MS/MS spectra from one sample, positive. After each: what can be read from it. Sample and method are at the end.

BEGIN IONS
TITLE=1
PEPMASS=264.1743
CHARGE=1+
91.055 14 C7H7+
105.069 17 C8H9+
117.069 17 C9H9+
155.085 4 C12H11+
178.078 5
191.083 10 C15H11+ (loss of C4H11N)
192.087 4
207.116 3 C16H15+ (loss of C3H7N)
218.111 3
233.133 70 C18H17+ (loss of CH5N)
234.136 14
264.174 100 precursor
END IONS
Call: Composition C19H22N+; not identified further. Confidence 1.00. RT 0.5 min.

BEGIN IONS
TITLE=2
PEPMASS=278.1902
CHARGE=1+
84.080 2 C5H10N+
91.054 8 C7H7+
92.059 1
105.070 10 C8H9+
117.069 11 C9H9+
149.023 9
155.085 4 C12H11+
178.075 1
179.086 2 C14H11+ (loss of C6H13N)
191.086 6 C15H11+ (loss of C5H13N)
205.100 2 C16H13+ (loss of C4H11N)
218.107 2
233.131 30 C18H17+ (loss of C2H7N)
234.136 5
278.190 100 precursor
END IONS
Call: Composition C20H24N+; not identified further. Confidence 1.00. RT 0.5 min.

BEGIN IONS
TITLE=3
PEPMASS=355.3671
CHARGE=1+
83.085 5 C6H11+
95.087 4 C7H11+
97.100 6 C7H13+
135.116 5 C10H15+
156.138 4 C9H18NO+
303.303 8
321.315 22
338.341 100 C22H44NO+ (loss of NH3)
339.344 24
END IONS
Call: Best ion formula, uncertain: C22H47N2O+. This ion alone may not settle the call. Confidence 0.81. RT 12.8 min.

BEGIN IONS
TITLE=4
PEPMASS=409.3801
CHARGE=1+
81.071 5 C6H9+
95.086 16 C7H11+
109.101 21 C8H13+
121.100 7 C9H13+
123.117 10 C9H15+
133.101 7 C10H13+
135.115 10 C10H15+
137.131 15 C10H17+
147.114 7
149.132 20 C11H17+
150.135 5
151.148 4 C11H19+
159.116 5 C12H15+
161.131 7 C12H17+
163.152 22
164.149 4
175.148 7 C13H19+
177.166 16
189.165 15 C14H21+
191.179 54 C14H23+
192.180 7
203.180 25 C15H23+
205.195 32 C15H25+
217.194 20 C16H25+
218.197 7
219.211 11 C16H27+
221.224 4 C16H29+
231.209 9 C17H27+
243.216 4
245.223 4
259.240 6 C19H31+
271.241 4 C20H31+
285.280 4
329.324 8
341.319 9 C25H41+ (loss of C5H8)
409.381 100 precursor
END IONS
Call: Composition C30H49+; not identified further. Confidence 1.00. RT 16.8 min.

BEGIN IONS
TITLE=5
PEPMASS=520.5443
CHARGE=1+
95.086 4 C7H11+
97.102 7 C7H13+
109.102 5 C8H13+
111.115 4 C8H15+
123.117 9 C9H15+
485.514 14
486.508 5
503.518 100 C35H67O+ (loss of NH3)
504.521 45
505.530 10
520.547 5 precursor
END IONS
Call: Best ion formula, uncertain: C35H70NO+. Confidence 0.70. RT 18.8 min.

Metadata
MS platform: Maxis II q-TOF
Run details: run type: blank
Title: Various plant parts
Repository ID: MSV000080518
